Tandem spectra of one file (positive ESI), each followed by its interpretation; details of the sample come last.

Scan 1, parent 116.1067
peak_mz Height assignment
116.107 999 C6H14NO+ precursor
57.070 307 C4H9+
98.096 163 C6H12N+
72.081 144 C4H10N+
70.065 132 C4H8N+
100.112 67
71.060 37
87.068 30
59.060 29
69.070 28 C5H9+
58.065 24 C3H8N+
55.054 21 C4H7+
88.075 20 C4H10NO+
73.084 19
74.060 17 C3H8NO+
56.050 14 C3H6N+
81.070 13 C6H9+
Assignment: Composition C6H14NO+; not identified further. (p = 1.00). Eluted at 5.1 min.

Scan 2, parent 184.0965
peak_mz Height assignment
184.096 999 C9H14NO3+ precursor
139.075 419 C8H11O2+
125.059 292 C7H9O2+
167.070 233 C9H11O3+
166.086 101 C9H12NO2+
157.085 61 C8H13O3+
84.959 52
72.081 51 C4H10N+
97.065 43 C6H9O+
121.064 39 C8H9O+
113.107 38
142.086 38 C7H12NO2+
81.070 37 C6H9+
142.049 37 C6H8NO3+
111.080 30 C7H11O+
93.070 29 C7H9+
121.101 29
83.049 28 C5H7O+
124.075 27 C7H10NO+
140.079 22
141.054 19 C7H9O3+
167.106 19
143.996 19
114.091 17 C6H12NO+
162.007 17
Assignment: Composition C9H14NO3+; not identified further. (p = 1.00). Eluted at 5.1 min.

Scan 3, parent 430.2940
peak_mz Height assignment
214.107 999 C10H16NO4+
412.283 656 C26H38NO3+
182.117 277 C10H16NO2+
170.117 270 C9H16NO2+
413.288 99
271.204 95
358.239 93
394.274 83 C26H36NO2+
161.132 77 C12H17+
430.292 77 C26H40NO4+ precursor
119.085 72 C9H11+
105.069 70 C8H9+
109.101 64 C8H13+
145.100 58 C11H13+
216.124 52
269.190 49
215.178 48
355.207 48
196.132 44 C11H18NO2+
251.855 43
Assignment: Level 3: C26H39NO4 | [M+H]+ | CCC(C)c1c(O)c(C(=O)C2C3C(C)CC(C)CC3C=CC2C2(C)OC2C)c(O)n1C or isomer. Eluted at 5.0 min.

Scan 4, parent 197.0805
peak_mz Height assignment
153.090 999 C9H13O2+
197.080 605 C10H13O4+ precursor
125.023 540 C6H5O3+
137.059 527 C8H9O2+
142.049 473
181.085 427
139.039 381 C7H7O3+
125.059 336 C7H9O2+
180.101 310
139.075 254 C8H11O2+
109.064 246 C7H9O+
115.039 219 C5H7O3+
81.070 218 C6H9+
111.080 170 C7H11O+
97.028 139 C5H5O2+
156.101 132
83.012 116 C4H3O2+
135.080 109 C9H11O+
100.039 109
178.086 91
138.091 89
171.101 87
124.039 73
133.064 70 C9H9O+
143.033 68 C6H7O4+
151.075 64 C9H11O2+
57.070 64 C4H9+
86.096 63
Assignment: Composition C10H13O4+; not identified further. (p = 0.99). Eluted at 5.0 min.

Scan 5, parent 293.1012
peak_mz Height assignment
257.080 999 C15H13O4+
275.091 309 C15H15O5+
229.085 255 C14H13O3+
201.090 91 C13H13O2+
258.083 90
239.070 83 C15H11O3+
213.090 60 C14H13O2+
211.075 53 C14H11O2+
231.101 48 C14H15O3+
Assignment: Altenuene, C15H16O6, [M+H]+, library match (level 2). SMILES COc1cc(O)c2c(c1)C1=CC(O)C(O)CC1(C)OC2=O Regioisomers cannot be ruled out by MS2. Class: Organoheterocyclic compounds / Benzopyrans. Eluted at 5.0 min.

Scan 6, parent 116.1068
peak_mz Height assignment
116.107 999 C6H14NO+ precursor
57.070 292 C4H9+
98.096 188 C6H12N+
72.081 162 C4H10N+
70.065 128 C4H8N+
100.112 53
87.068 37
59.060 33
55.054 31 C4H7+
88.076 25 C4H10NO+
69.070 22 C5H9+
71.060 21
81.070 17 C6H9+
58.065 17 C3H8N+
74.060 16 C3H8NO+
99.044 14
99.100 13
56.049 12 C3H6N+
Assignment: Composition C6H14NO+; not identified further. (p = 1.00). Eluted at 4.9 min.

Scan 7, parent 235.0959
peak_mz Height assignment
235.096 999 C13H15O4+ precursor
217.085 724 C13H13O3+
191.070 536 C11H11O3+
189.090 273 C12H13O2+
175.075 248 C11H11O2+
193.049 193 C10H9O4+
161.096 139 C11H13O+
185.059 117 C12H9O2+
174.067 79 C11H10O2+•
218.089 48
207.065 40 C11H11O4+
192.073 35
129.069 33 C10H9+
170.957 33
179.106 30 C11H15O2+
Assignment: Ion C13H15O4+, likely [M+H]+ of C13H14O4; structure open. (p = 0.83). Eluted at 5.1 min.

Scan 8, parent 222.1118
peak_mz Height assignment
222.112 999 C12H16NO3+ precursor
205.085 438 C12H13O3+
178.122 422 C11H16NO+
149.023 355 C8H5O3+
119.049 353 C8H7O+
58.065 330
181.085 236 C10H13O3+
175.075 188 C11H11O2+
111.044 138 C6H7O2+
135.043 129 C8H7O2+
203.070 113
181.121 111
149.060 109 C9H9O2+
91.054 103 C7H7+
163.038 99 C9H7O3+
120.044 93
199.995 84
177.090 78 C11H13O2+
163.075 77 C10H11O2+
93.070 76 C7H9+
161.132 72
147.080 71 C10H11O+
119.085 70 C9H11+
145.064 69 C10H9O+
81.070 67 C6H9+
105.069 66 C8H9+
107.085 65 C8H11+
111.968 63
Assignment: Composition C12H16NO3+; not identified further. (p = 0.99). Eluted at 5.1 min.

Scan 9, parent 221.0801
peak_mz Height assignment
221.080 999 C12H13O4+ precursor
175.075 641 C11H11O2+
90.976 393
203.070 371 C12H11O3+
120.044 265
178.122 214
147.080 194 C10H11O+
119.049 188 C8H7O+
111.044 170 C6H7O2+
58.065 161
175.111 146
161.059 132 C10H9O2+
161.132 124
69.033 121 C4H5O+
161.095 107
119.085 96 C9H11+
193.086 93 C11H13O3+
177.090 92 C11H13O2+
91.054 80 C7H7+
163.038 80 C9H7O3+
105.069 79 C8H9+
147.117 78
174.985 70
133.064 68 C9H9O+
179.070 67 C10H11O3+
81.070 66 C6H9+
107.085 64 C8H11+
95.085 63
Assignment: Composition C12H13O4+; not identified further. (p = 1.00). Eluted at 5.0 min.

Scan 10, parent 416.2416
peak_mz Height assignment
58.065 999 C3H8N+
188.055 632 C7H10NO5+
134.096 587 C9H12N+
199.147 335 C15H19+
143.081 331
312.169 323
173.132 309 C13H17+
170.044 307 C7H8NO4+
84.044 267 C4H6NO+
102.054 254 C4H8NO2+
152.033 254 C7H6NO3+
159.116 235 C12H15+
105.069 229 C8H9+
157.101 227 C12H13+
217.158 225 C15H21O+
196.096 223 C10H14NO3+
81.070 203 C6H9+
107.085 202 C8H11+
256.181 199 C18H24O+•
178.086 185 C10H12NO2+
229.194 183 C17H25+
126.018 176 C5H4NO3+
313.173 172
161.132 154 C12H17+
416.240 146 C24H34NO5+ precursor
189.102 143
171.149 141
119.085 138 C9H11+
Assignment: Ion C24H34NO5+, likely [M+H]+ of C24H33NO5; structure open. (p = 0.89). Eluted at 5.1 min.

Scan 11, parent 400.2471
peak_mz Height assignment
201.163 999 C15H21+
196.096 503 C10H14NO3+
400.246 264 C24H34NO4+ precursor
145.101 225 C11H13+
188.054 214
382.237 184 C24H32NO3+
159.116 114 C12H15+
107.085 110 C8H11+
105.069 102 C8H9+
84.044 98 C4H6NO+
178.086 97 C10H12NO2+
81.070 87 C6H9+
156.065 70 C7H10NO3+
202.166 69
161.132 69 C12H17+
229.195 68
356.221 64
119.085 63 C9H11+
302.175 56 C18H24NO3+
93.070 56 C7H9+
170.044 54 C7H8NO4+
152.034 53 C7H6NO3+
149.132 52
182.080 51 C9H12NO3+
95.085 50 C7H11+
150.090 49
152.069 47 C8H10NO2+
189.037 45
Assignment: Formula C24H33NO4, ion [M+H]+. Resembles Altersetin (CC=CC=CC1C=CC2CC(C)CCC2C1(C)C(O)=C1C(=O)C(C(C)O)N=C1O) but not peak for peak; possibly an isomer. The isomer CC=CC=CC1C=CC2CC(C)CCC2C1(C)C(=O)c1c(O)[nH]c(C(C)O)c1O fits about as well. Eluted at 5.0 min.

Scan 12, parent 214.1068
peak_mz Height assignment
172.096 999 C8H14NO3+
214.107 201 C10H16NO4+ precursor
57.070 116 C4H9+
85.065 72 C5H9O+
86.096 68 C5H12N+
196.096 64 C10H14NO3+
149.940 53
140.034 44 C6H6NO3+
173.100 42
Assignment: Composition C10H16NO4+; not identified further. (p = 1.00). Eluted at 5.1 min.

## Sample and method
MS platform: Q Exactive
This injection: run type: medium control; time: 3 weeks; method: C18 reverse phase, positive ESI, Q Exactive; extract: ethyl acetate; material: fungal culture extract
Project: Chemical and Genetic Fungal Diversity
